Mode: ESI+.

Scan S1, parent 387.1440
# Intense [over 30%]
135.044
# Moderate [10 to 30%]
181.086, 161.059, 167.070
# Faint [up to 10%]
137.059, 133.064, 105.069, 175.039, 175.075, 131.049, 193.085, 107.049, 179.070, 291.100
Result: The ion is C21H23O7+. Retention 504 s.
Fragment ions: 105.069 = C8H9+; 133.064 = C9H9O+; 135.044 = C8H7O2+; 137.059 = C8H9O2+; 161.059 = C10H9O2+; 167.070 = C9H11O3+; 181.086 = C10H13O3+

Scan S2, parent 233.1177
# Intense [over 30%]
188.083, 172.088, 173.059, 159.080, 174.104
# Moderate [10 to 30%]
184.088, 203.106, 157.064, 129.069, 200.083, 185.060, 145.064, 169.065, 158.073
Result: The ion is C14H17O3+. Retention 505 s.
Fragment ions: 129.069 = C10H9+; 145.064 = C10H9O+; 157.064 = C11H9O+; 158.073 = C11H10O+•; 159.080 = C11H11O+; 169.065 = C12H9O+; 172.088 = C12H12O+•; 173.059 = C11H9O2+; 174.104 = C12H14O+•; 184.088 = C13H12O+•; 185.060 = C12H9O2+; 188.083 = C12H12O2+•; 200.083 = C13H12O2+•; 203.106 = C13H15O2+

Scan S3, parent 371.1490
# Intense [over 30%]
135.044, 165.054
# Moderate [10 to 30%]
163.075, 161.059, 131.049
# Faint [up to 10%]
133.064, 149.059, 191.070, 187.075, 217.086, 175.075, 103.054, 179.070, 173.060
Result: C21H23O6+; most likely C21H22O6 as [M+H]+. No structure assigned. Retention 510 s.
Fragment ions: 131.049 = C9H7O+; 133.064 = C9H9O+; 135.044 = C8H7O2+; 149.059 = C9H9O2+; 161.059 = C10H9O2+; 163.075 = C10H11O2+; 165.054 = C9H9O3+; 187.075 = C12H11O2+; 191.070 = C11H11O3+
Possible structures (probability): COc1cc(CC(CO)C(CO)Cc2ccc3c(c2)OCO3)cc2c1OCO2 as [M+H-H2O]+, p=9%; COc1cc(CC2COCC2Cc2ccc3c(c2)OCO3)cc2c1OCO2 as [M+H]+ (in silico), p=5%; other, p=86%

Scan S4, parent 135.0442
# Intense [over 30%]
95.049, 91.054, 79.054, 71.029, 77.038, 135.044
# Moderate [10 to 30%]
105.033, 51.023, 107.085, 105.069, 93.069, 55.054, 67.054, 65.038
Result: The ion is C8H7O2+. Possibly formed in the source. May be an in-source fragment of S3. Retention 511 s.
Fragment ions: 51.023 = C4H3+; 65.038 = C5H5+; 77.038 = C6H5+; 79.054 = C6H7+; 91.054 = C7H7+; 105.033 = C7H5O+; 135.044 = C8H7O2+ (precursor)

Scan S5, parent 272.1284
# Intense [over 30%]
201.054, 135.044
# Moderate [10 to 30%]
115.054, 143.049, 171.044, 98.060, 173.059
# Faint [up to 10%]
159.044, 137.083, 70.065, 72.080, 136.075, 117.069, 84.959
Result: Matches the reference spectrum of Piperyline. Formula C16H17NO3, ion [M+H]+, structure O=C(C=CC=Cc1ccc2c(c1)OCO2)N1CCCC1. (Organoheterocyclic compounds / Benzodioxoles). Retention 512 s.
Fragment ions: 98.060 = C5H8NO+ from *C(=O)N1CCCC1; 115.054 = C9H7+; 117.069 = C9H9+; 135.044 = C8H7O2+; 136.075 = C8H10NO+; 143.049 = C10H7O+; 159.044 = C10H7O2+; 171.044 = C11H7O2+; 173.059 = C11H9O2+ from *C=CC=Cc1ccc2c(c1)OCO2; 201.054 = C12H9O3+ from *C(=O)C=CC=Cc1ccc2c(c1)OCO2

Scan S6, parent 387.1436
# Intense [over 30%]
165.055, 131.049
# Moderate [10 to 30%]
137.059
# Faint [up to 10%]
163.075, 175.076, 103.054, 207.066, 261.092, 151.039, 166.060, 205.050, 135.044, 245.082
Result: C21H23O7+; most likely C21H22O7 as [M+H]+. No structure assigned. Likely class: Furanoid lignans. Retention 514 s.
Fragment ions: 103.054 = C8H7+; 131.049 = C9H7O+; 137.059 = C8H9O2+; 163.075 = C10H11O2+; 165.055 = C9H9O3+; 175.076 = C11H11O2+
Possible structures for C21H22O7 [M+H]+ (probability): COc1cc(CC2COC(=O)C2Cc2cc(OC)c3c(c2)OCO3)ccc1O (in silico), p=20%; other, p=80%

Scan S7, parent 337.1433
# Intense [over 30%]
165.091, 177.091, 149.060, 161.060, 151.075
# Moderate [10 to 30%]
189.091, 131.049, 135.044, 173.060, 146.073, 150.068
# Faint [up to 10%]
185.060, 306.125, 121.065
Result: The ion is C21H21O4+. Retention 515 s.
Fragment ions: 121.065 = C8H9O+; 131.049 = C9H7O+; 135.044 = C8H7O2+; 146.073 = C10H10O+•; 149.060 = C9H9O2+; 150.068 = C9H10O2+•; 151.075 = C9H11O2+; 161.060 = C10H9O2+; 165.091 = C10H13O2+; 173.060 = C11H9O2+; 177.091 = C11H13O2+; 185.060 = C12H9O2+; 189.091 = C12H13O2+

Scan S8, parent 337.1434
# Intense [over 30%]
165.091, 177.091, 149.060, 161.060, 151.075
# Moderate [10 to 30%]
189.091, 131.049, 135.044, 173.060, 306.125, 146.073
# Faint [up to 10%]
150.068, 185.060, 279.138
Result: The ion is C21H21O4+. Retention 520 s.
Fragment ions: 131.049 = C9H7O+; 135.044 = C8H7O2+; 146.073 = C10H10O+•; 149.060 = C9H9O2+; 151.075 = C9H11O2+; 161.060 = C10H9O2+; 165.091 = C10H13O2+; 173.060 = C11H9O2+; 177.091 = C11H13O2+; 185.060 = C12H9O2+; 189.091 = C12H13O2+; 279.138 = C19H19O2+; 306.125 = C20H18O3+•

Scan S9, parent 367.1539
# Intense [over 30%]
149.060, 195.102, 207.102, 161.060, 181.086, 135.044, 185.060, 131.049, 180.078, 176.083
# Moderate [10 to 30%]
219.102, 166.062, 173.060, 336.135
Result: The ion is best explained as C22H23O5+. Retention 520 s.
Fragment ions: 131.049 = C9H7O+; 135.044 = C8H7O2+; 149.060 = C9H9O2+; 161.060 = C10H9O2+; 166.062 = C9H10O3+•; 173.060 = C11H9O2+; 176.083 = C11H12O2+•; 180.078 = C10H12O3+•; 181.086 = C10H13O3+; 185.060 = C12H9O2+; 195.102 = C11H15O3+; 207.102 = C12H15O3+; 219.102 = C13H15O3+; 336.135 = C21H20O4+•

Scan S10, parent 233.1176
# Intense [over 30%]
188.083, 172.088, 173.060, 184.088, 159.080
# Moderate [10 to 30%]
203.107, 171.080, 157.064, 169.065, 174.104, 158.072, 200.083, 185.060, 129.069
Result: The ion is C14H17O3+. Retention 520 s.
Fragment ions: 129.069 = C10H9+; 157.064 = C11H9O+; 158.072 = C11H10O+•; 159.080 = C11H11O+; 169.065 = C12H9O+; 171.080 = C12H11O+; 172.088 = C12H12O+•; 173.060 = C11H9O2+; 174.104 = C12H14O+•; 184.088 = C13H12O+•; 185.060 = C12H9O2+; 188.083 = C12H12O2+•; 200.083 = C13H12O2+•; 203.107 = C13H15O2+

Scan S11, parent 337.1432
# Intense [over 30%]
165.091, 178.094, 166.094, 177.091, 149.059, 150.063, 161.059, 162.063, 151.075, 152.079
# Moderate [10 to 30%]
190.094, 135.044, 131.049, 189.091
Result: The ion is C21H21O4+. Retention 522 s.
Fragment ions: 131.049 = C9H7O+; 135.044 = C8H7O2+; 149.059 = C9H9O2+; 151.075 = C9H11O2+; 161.059 = C10H9O2+; 165.091 = C10H13O2+; 177.091 = C11H13O2+; 189.091 = C12H13O2+

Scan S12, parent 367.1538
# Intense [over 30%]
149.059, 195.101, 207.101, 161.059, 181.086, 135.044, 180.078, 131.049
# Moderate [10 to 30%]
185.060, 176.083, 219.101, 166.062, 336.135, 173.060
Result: The ion is best explained as C22H23O5+. Retention 522 s.
Fragment ions: 131.049 = C9H7O+; 135.044 = C8H7O2+; 149.059 = C9H9O2+; 161.059 = C10H9O2+; 166.062 = C9H10O3+•; 173.060 = C11H9O2+; 176.083 = C11H12O2+•; 180.078 = C10H12O3+•; 181.086 = C10H13O3+; 185.060 = C12H9O2+; 195.101 = C11H15O3+; 207.101 = C12H15O3+; 219.101 = C13H15O3+; 336.135 = C21H20O4+•

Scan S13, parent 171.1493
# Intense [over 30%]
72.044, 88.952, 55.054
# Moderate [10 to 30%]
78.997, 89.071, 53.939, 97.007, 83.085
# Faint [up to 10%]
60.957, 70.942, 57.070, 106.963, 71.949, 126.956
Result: C9H19N2O+; most likely C9H18N2O as [M+H]+. No structure assigned. Retention 530 s.
Fragment ions: 55.054 = C4H7+; 57.070 = C4H9+; 72.044 = C3H6NO+; 83.085 = C6H11+; 89.071 = C3H9N2O+
Possible structures for C9H18N2O [M+H]+ (probability): 3-Cyclohexyl-1,1-dimethylurea, CN(C)C(=O)NC1CCCCC1, p=44%; other, p=56%

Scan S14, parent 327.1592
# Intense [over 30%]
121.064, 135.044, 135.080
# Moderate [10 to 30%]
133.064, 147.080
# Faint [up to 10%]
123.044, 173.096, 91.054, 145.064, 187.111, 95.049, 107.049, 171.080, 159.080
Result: The ion is C20H23O4+. Retention 531 s.
Fragment ions: 91.054 = C7H7+; 95.049 = C6H7O+; 121.064 = C8H9O+; 123.044 = C7H7O2+; 133.064 = C9H9O+; 135.044 = C8H7O2+; 135.080 = C9H11O+; 145.064 = C10H9O+; 147.080 = C10H11O+; 173.096 = C12H13O+; 187.111 = C13H15O+

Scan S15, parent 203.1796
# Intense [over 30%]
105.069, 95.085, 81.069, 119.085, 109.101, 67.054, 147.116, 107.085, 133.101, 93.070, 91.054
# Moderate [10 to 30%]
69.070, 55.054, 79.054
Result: The ion is C15H23+. Retention 534 s.
Fragment ions: 55.054 = C4H7+; 67.054 = C5H7+; 69.070 = C5H9+; 79.054 = C6H7+; 81.069 = C6H9+; 91.054 = C7H7+; 93.070 = C7H9+; 95.085 = C7H11+; 105.069 = C8H9+; 107.085 = C8H11+; 109.101 = C8H13+; 119.085 = C9H11+; 133.101 = C10H13+; 147.116 = C11H15+

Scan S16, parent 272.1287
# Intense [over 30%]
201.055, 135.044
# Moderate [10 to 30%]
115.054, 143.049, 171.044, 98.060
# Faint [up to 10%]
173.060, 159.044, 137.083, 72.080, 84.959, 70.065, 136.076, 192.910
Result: [M+H]+, C16H17NO3, O=C(C=CC=Cc1ccc2c(c1)OCO2)N1CCCC1, Piperyline [level 2]. (Organoheterocyclic compounds > Benzodioxoles). Retention 538 s.
Fragment ions: 98.060 = C5H8NO+ from *C(=O)N1CCCC1; 115.054 = C9H7+; 135.044 = C8H7O2+; 136.076 = C8H10NO+; 143.049 = C10H7O+; 159.044 = C10H7O2+; 171.044 = C11H7O2+; 173.060 = C11H9O2+ from *C=CC=Cc1ccc2c(c1)OCO2; 201.055 = C12H9O3+ from *C(=O)C=CC=Cc1ccc2c(c1)OCO2

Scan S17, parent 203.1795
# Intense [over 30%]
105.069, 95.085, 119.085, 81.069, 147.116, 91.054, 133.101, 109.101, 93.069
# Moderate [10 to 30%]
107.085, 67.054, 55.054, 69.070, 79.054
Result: The ion is C15H23+. Retention 543 s.
Fragment ions: 55.054 = C4H7+; 67.054 = C5H7+; 69.070 = C5H9+; 79.054 = C6H7+; 81.069 = C6H9+; 91.054 = C7H7+; 93.069 = C7H9+; 95.085 = C7H11+; 105.069 = C8H9+; 107.085 = C8H11+; 109.101 = C8H13+; 119.085 = C9H11+; 133.101 = C10H13+; 147.116 = C11H15+

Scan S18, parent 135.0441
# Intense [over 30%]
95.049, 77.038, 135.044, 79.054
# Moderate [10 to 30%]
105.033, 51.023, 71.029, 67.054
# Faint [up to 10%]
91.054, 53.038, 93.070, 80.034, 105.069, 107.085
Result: The ion is C8H7O2+. Retention 545 s.
Fragment ions: 51.023 = C4H3+; 53.038 = C4H5+; 77.038 = C6H5+; 79.054 = C6H7+; 91.054 = C7H7+; 105.033 = C7H5O+; 135.044 = C8H7O2+ (precursor)

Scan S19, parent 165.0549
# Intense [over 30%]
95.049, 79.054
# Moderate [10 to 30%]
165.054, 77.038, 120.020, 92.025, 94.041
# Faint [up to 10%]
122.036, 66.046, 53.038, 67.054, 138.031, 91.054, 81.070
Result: The ion is C9H9O3+. Retention 546 s.
Fragment ions: 53.038 = C4H5+; 67.054 = C5H7+; 77.038 = C6H5+; 79.054 = C6H7+; 81.070 = C6H9+; 91.054 = C7H7+; 92.025 = C6H4O+•; 94.041 = C6H6O+•; 95.049 = C6H7O+; 120.020 = C7H4O2+•; 165.054 = C9H9O3+ (precursor)

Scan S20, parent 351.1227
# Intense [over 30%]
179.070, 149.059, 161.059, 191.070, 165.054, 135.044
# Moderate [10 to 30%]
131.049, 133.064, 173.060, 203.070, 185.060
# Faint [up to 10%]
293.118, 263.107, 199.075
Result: The ion is C21H19O5+. Retention 548 s.
Fragment ions: 131.049 = C9H7O+; 133.064 = C9H9O+; 135.044 = C8H7O2+; 149.059 = C9H9O2+; 161.059 = C10H9O2+; 165.054 = C9H9O3+; 173.060 = C11H9O2+; 179.070 = C10H11O3+; 185.060 = C12H9O2+; 191.070 = C11H11O3+; 199.075 = C13H11O2+; 203.070 = C12H11O3+; 263.107 = C18H15O2+; 293.118 = C19H17O3+

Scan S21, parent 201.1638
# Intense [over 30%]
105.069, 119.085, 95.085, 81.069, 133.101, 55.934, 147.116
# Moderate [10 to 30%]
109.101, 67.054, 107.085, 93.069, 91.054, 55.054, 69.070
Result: The ion is C15H21+. Retention 548 s.
Fragment ions: 55.054 = C4H7+; 67.054 = C5H7+; 69.070 = C5H9+; 81.069 = C6H9+; 91.054 = C7H7+; 93.069 = C7H9+; 95.085 = C7H11+; 105.069 = C8H9+; 107.085 = C8H11+; 109.101 = C8H13+; 119.085 = C9H11+; 133.101 = C10H13+; 147.116 = C11H15+

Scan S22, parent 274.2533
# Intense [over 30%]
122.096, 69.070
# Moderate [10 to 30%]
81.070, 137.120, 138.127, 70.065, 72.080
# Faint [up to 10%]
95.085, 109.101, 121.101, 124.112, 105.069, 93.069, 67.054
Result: C19H32N+; most likely C19H31N as [M+H]+. No structure assigned. Retention 548 s.
Fragment ions: 67.054 = C5H7+; 69.070 = C5H9+; 70.065 = C4H8N+; 72.080 = C4H10N+; 81.070 = C6H9+; 93.069 = C7H9+; 95.085 = C7H11+; 105.069 = C8H9+; 109.101 = C8H13+; 121.101 = C9H13+; 122.096 = C8H12N+; 124.112 = C8H14N+; 138.127 = C9H16N+

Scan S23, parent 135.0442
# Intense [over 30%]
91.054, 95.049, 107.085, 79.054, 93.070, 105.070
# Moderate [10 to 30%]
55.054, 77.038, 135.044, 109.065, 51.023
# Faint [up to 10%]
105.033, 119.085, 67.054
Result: The ion is C8H7O2+. Retention 550 s.
Fragment ions: 51.023 = C4H3+; 77.038 = C6H5+; 79.054 = C6H7+; 91.054 = C7H7+; 105.033 = C7H5O+; 135.044 = C8H7O2+ (precursor)
Possible structures (probability): 2-(hydroxymethyl)benzoic acid, O=C(O)c1ccccc1CO as [M+H-H2O]+, p=6%; Phthalide, O=C1OCc2ccccc21 as [M+H]+, p=5%; other, p=89%

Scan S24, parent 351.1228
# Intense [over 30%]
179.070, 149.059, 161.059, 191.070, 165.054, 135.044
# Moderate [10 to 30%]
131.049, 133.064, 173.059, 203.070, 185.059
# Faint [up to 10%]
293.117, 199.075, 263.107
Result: The ion is C21H19O5+. Retention 550 s.
Fragment ions: 131.049 = C9H7O+; 133.064 = C9H9O+; 135.044 = C8H7O2+; 149.059 = C9H9O2+; 161.059 = C10H9O2+; 165.054 = C9H9O3+; 173.059 = C11H9O2+; 179.070 = C10H11O3+; 185.059 = C12H9O2+; 191.070 = C11H11O3+; 199.075 = C13H11O2+; 203.070 = C12H11O3+; 263.107 = C18H15O2+; 293.117 = C19H17O3+

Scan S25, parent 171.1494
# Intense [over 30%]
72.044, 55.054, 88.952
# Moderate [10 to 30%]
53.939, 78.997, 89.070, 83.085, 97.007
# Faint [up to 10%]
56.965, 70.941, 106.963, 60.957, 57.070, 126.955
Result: C9H19N2O+; most likely C9H18N2O as [M+H]+. No structure assigned. Retention 552 s.
Fragment ions: 55.054 = C4H7+; 57.070 = C4H9+; 72.044 = C3H6NO+; 83.085 = C6H11+; 89.070 = C3H9N2O+
Possible structures for C9H18N2O [M+H]+ (probability): 3-Cyclohexyl-1,1-dimethylurea, CN(C)C(=O)NC1CCCCC1, p=45%; other, p=55%

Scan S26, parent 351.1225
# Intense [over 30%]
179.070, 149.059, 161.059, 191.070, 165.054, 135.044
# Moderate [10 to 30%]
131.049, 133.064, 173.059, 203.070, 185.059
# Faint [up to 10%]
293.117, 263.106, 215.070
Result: The ion is C21H19O5+. Retention 553 s.
Fragment ions: 131.049 = C9H7O+; 133.064 = C9H9O+; 135.044 = C8H7O2+; 149.059 = C9H9O2+; 161.059 = C10H9O2+; 165.054 = C9H9O3+; 173.059 = C11H9O2+; 179.070 = C10H11O3+; 185.059 = C12H9O2+; 191.070 = C11H11O3+; 203.070 = C12H11O3+; 215.070 = C13H11O3+; 263.106 = C18H15O2+; 293.117 = C19H17O3+

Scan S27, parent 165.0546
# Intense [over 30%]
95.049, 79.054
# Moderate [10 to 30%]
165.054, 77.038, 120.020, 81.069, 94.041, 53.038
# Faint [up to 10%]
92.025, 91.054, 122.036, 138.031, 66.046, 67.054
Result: The ion is C9H9O3+. Retention 554 s.
Fragment ions: 53.038 = C4H5+; 67.054 = C5H7+; 77.038 = C6H5+; 79.054 = C6H7+; 81.069 = C6H9+; 91.054 = C7H7+; 94.041 = C6H6O+•; 95.049 = C6H7O+; 120.020 = C7H4O2+•; 165.054 = C9H9O3+ (precursor)

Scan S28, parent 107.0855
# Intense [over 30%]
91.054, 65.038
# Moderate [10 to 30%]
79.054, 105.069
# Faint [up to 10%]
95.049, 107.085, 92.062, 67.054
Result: The ion is C8H11+. Retention 555 s.
Fragment ions: 65.038 = C5H5+; 79.054 = C6H7+; 91.054 = C7H7+; 107.085 = C8H11+ (precursor)

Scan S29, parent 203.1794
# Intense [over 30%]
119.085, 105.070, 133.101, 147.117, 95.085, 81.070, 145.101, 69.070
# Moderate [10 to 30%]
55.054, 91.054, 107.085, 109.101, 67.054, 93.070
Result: The ion is C15H23+. Retention 555 s.
Fragment ions: 55.054 = C4H7+; 67.054 = C5H7+; 69.070 = C5H9+; 81.070 = C6H9+; 91.054 = C7H7+; 93.070 = C7H9+; 95.085 = C7H11+; 105.070 = C8H9+; 107.085 = C8H11+; 109.101 = C8H13+; 119.085 = C9H11+; 133.101 = C10H13+; 145.101 = C11H13+; 147.117 = C11H15+

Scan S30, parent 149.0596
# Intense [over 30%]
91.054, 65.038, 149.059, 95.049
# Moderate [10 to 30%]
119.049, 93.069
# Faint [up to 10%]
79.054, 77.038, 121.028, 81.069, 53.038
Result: The ion is C9H9O2+. Retention 561 s.
Fragment ions: 65.038 = C5H5+; 79.054 = C6H7+; 91.054 = C7H7+; 93.069 = C7H9+; 95.049 = C6H7O+; 119.049 = C8H7O+; 149.059 = C9H9O2+ (precursor)

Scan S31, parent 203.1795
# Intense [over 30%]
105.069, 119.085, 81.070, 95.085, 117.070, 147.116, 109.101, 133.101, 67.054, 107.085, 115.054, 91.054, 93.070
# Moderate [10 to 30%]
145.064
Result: The ion is C15H23+. Retention 563 s.
Fragment ions: 67.054 = C5H7+; 81.070 = C6H9+; 91.054 = C7H7+; 93.070 = C7H9+; 95.085 = C7H11+; 105.069 = C8H9+; 107.085 = C8H11+; 109.101 = C8H13+; 117.070 = C9H9+; 119.085 = C9H11+; 133.101 = C10H13+; 147.116 = C11H15+

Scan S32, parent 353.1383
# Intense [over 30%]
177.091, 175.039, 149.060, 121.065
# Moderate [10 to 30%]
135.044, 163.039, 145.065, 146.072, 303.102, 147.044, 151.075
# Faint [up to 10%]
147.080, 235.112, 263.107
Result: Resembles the [M+H-H2O]+ spectrum of arctigenin (COc1cc(CC2C(=O)OCC2Cc2ccc(OC)c(OC)c2)ccc1O, m/z 355.1540); the precursor differs by -H2. That gives C21H21O5+. Retention 568 s.
Fragment ions: 121.065 = C8H9O+; 135.044 = C8H7O2+; 145.065 = C10H9O+; 146.072 = C10H10O+•; 147.044 = C9H7O2+; 147.080 = C10H11O+; 149.060 = C9H9O2+; 151.075 = C9H11O2+; 163.039 = C9H7O3+; 175.039 = C10H7O3+; 177.091 = C11H13O2+; 235.112 = C17H15O+; 263.107 = C18H15O2+; 303.102 = C20H15O3+

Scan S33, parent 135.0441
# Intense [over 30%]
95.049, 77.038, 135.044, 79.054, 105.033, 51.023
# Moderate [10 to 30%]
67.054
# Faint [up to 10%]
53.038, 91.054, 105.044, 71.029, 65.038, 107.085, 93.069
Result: The ion is C8H7O2+. Possibly formed in the source. Retention 571 s.
Fragment ions: 51.023 = C4H3+; 53.038 = C4H5+; 77.038 = C6H5+; 79.054 = C6H7+; 91.054 = C7H7+; 105.033 = C7H5O+; 135.044 = C8H7O2+ (precursor)

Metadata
Source: Piper nigrum
Method: Orbitrap ID-X, LC-MS/MS
Study: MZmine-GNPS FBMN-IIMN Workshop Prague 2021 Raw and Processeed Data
